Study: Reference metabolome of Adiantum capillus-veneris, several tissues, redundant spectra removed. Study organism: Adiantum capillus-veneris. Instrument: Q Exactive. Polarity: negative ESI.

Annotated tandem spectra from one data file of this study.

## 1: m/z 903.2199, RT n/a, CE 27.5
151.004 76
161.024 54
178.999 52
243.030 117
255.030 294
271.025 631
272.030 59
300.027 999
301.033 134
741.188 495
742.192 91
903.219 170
Peaks explained: 741.188 C32H37O20-, 243.030 C13H7O5-, 161.024 C9H5O3-. C41H43O23-; most likely C41H44O23 as [M-H]-. No structure assigned. Class: Flavonoids.

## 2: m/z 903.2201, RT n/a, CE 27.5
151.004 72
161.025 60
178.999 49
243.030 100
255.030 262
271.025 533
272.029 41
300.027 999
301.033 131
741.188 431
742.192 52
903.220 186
Main product ions: 243.030 C13H7O5-, 161.025 C9H5O3-. C41H43O23-; most likely C41H44O23 as [M-H]-. No structure assigned. Class: Flavonoids.

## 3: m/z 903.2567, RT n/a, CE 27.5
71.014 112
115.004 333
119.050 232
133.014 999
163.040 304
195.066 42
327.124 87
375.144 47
Ion formula C42H47O22-; adduct and structure open.

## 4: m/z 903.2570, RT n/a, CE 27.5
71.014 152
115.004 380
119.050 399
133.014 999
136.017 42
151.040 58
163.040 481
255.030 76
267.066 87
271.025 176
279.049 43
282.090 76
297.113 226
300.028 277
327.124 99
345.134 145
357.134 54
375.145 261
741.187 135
Main product ions: 163.040 C9H7O3-, 133.014 C4H5O5-, 119.050 C8H7O-, 115.004 C4H3O4-. Ion formula C42H47O22-; adduct and structure open.

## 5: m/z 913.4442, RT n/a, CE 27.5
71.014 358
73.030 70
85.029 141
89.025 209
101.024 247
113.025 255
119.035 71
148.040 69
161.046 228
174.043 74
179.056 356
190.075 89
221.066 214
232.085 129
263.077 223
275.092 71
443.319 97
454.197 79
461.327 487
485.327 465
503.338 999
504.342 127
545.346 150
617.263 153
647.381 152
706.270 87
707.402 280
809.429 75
Assigned ions: 503.338 C30H47O6-, 485.327 C30H45O5-, 71.014 C3H3O2-. C45H69O19-; most likely C45H70O19 as [M-H]-. No structure assigned.

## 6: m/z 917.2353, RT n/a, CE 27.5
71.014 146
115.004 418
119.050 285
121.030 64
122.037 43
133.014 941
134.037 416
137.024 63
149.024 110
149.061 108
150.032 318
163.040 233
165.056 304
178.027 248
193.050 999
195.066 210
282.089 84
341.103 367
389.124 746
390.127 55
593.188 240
Peaks explained: 193.050 C10H9O4-, 133.014 C4H5O5-. Ion formula C42H45O23-; adduct and structure open.

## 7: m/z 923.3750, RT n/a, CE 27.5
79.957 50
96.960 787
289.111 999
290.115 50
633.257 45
No annotation.

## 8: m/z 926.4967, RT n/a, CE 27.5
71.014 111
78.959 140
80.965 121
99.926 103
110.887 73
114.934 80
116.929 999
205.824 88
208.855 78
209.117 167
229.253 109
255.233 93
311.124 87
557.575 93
No confident match or formula.

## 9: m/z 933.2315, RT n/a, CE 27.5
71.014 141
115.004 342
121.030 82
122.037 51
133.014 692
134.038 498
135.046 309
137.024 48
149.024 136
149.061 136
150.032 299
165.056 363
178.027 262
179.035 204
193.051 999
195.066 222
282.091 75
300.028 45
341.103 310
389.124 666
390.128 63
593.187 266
Peaks explained: 193.051 C10H9O4-, 133.014 C4H5O5-. Ion formula C42H45O24-; adduct and structure open.

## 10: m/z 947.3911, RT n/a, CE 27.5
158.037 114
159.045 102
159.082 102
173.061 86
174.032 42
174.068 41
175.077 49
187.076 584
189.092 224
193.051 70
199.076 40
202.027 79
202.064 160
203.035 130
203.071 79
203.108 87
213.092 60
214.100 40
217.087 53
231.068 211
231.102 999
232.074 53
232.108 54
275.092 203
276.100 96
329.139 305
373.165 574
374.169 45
No annotation.

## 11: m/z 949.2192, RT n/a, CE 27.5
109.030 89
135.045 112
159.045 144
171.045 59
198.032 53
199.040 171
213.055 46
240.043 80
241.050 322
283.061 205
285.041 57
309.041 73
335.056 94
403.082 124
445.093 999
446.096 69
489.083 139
Not annotated.

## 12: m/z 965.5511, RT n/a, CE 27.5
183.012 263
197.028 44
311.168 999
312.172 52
Unknown.

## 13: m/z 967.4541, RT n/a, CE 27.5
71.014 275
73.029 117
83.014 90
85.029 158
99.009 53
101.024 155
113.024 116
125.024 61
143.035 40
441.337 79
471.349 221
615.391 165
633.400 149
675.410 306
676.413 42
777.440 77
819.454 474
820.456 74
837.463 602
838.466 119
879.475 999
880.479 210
Peaks explained: 879.475 C46H71O16-, 819.454 C44H67O14-, 71.014 C3H3O2-. C48H71O20-; most likely C48H72O20 as [M-H]-. No structure assigned.

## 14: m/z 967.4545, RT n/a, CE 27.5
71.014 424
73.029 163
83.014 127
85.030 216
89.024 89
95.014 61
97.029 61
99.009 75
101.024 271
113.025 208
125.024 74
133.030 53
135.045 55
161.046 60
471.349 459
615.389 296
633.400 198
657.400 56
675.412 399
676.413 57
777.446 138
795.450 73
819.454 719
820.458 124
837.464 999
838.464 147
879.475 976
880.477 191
C48H71O20-; most likely C48H72O20 as [M-H]-. No structure assigned.

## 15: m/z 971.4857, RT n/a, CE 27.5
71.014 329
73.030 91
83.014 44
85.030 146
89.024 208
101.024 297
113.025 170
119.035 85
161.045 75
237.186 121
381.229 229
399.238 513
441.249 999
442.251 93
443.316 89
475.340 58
Fragment formulas: 441.249 C23H37O8-, 381.229 C21H33O6-, 101.024 C4H5O3-, 71.014 C3H3O2-. Ion formula C48H75O20-; adduct and structure open.

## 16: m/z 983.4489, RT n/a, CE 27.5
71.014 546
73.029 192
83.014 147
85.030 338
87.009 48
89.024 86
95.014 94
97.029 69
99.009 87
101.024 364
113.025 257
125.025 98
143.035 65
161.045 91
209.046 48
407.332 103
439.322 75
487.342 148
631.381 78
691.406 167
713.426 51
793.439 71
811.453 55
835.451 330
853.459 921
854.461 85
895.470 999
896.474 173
Peaks explained: 895.470 C46H71O17-, 853.459 C44H69O16-, 101.024 C4H5O3-, 71.014 C3H3O2-. Ion formula C48H71O21-; adduct and structure open.

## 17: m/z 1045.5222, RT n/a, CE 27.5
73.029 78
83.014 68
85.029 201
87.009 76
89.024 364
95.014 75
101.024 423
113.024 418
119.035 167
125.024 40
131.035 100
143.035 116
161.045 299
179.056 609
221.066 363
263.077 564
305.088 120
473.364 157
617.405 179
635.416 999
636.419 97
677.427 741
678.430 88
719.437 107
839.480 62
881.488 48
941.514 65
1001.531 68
Fragments: 677.427 C38H61O10-, 635.416 C36H59O9-, 263.077 C10H15O8-, 179.056 C6H11O6-, 113.024 C5H5O3-, 101.024 C4H5O3-. C51H81O22-; most likely C51H82O22 as [M-H]-. No structure assigned.

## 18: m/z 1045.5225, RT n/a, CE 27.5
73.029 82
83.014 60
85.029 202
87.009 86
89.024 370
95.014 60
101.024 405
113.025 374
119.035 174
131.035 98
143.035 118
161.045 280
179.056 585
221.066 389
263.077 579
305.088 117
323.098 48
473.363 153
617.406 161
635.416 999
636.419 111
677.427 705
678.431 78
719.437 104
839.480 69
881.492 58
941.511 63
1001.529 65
Fragment formulas: 635.416 C36H59O9-, 263.077 C10H15O8-, 179.056 C6H11O6-, 101.024 C4H5O3-. C51H81O22-; most likely C51H82O22 as [M-H]-. No structure assigned.

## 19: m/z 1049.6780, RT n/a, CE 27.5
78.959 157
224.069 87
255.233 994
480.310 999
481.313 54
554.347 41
Unassigned.

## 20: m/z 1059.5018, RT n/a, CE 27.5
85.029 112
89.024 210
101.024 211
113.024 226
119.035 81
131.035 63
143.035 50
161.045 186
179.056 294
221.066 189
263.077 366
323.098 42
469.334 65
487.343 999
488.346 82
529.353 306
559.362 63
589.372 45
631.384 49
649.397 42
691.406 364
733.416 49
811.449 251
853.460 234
Fragment formulas: 691.406 C38H59O11-, 487.343 C30H47O5-, 263.077 C10H15O8-, 179.056 C6H11O6-. C51H79O23-; most likely C51H80O23 as [M-H]-. No structure assigned.

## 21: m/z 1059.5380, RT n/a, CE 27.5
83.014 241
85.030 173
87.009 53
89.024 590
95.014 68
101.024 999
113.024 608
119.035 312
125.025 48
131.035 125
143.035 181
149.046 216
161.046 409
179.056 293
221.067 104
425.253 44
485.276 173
Main product ions: 113.024 C5H5O3-, 101.024 C4H5O3-. C52H83O22-; most likely C52H84O22 as [M-H]-. No structure assigned. Class: Prenol lipids.

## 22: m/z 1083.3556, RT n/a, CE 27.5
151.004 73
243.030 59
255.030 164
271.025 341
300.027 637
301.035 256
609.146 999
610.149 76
No confident match or formula.

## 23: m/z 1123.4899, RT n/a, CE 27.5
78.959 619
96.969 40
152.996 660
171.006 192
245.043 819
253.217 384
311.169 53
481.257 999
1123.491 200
No confident match or formula.

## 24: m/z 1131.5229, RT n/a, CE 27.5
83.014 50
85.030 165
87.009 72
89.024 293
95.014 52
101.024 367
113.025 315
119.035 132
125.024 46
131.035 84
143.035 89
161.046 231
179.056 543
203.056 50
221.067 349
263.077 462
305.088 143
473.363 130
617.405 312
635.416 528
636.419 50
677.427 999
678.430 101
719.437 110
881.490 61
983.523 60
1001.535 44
Fragments: 677.427 C38H61O10-, 179.056 C6H11O6-. C54H83O25-; most likely C54H84O25 as [M-H]-. No structure assigned.

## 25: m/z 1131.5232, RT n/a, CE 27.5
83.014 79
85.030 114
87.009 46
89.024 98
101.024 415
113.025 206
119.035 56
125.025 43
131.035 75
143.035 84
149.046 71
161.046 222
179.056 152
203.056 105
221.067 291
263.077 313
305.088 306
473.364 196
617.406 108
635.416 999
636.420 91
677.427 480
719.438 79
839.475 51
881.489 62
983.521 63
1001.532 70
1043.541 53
Fragment formulas: 677.427 C38H61O10-, 635.416 C36H59O9-, 263.077 C10H15O8-, 101.024 C4H5O3-. C54H83O25-; most likely C54H84O25 as [M-H]-. No structure assigned.
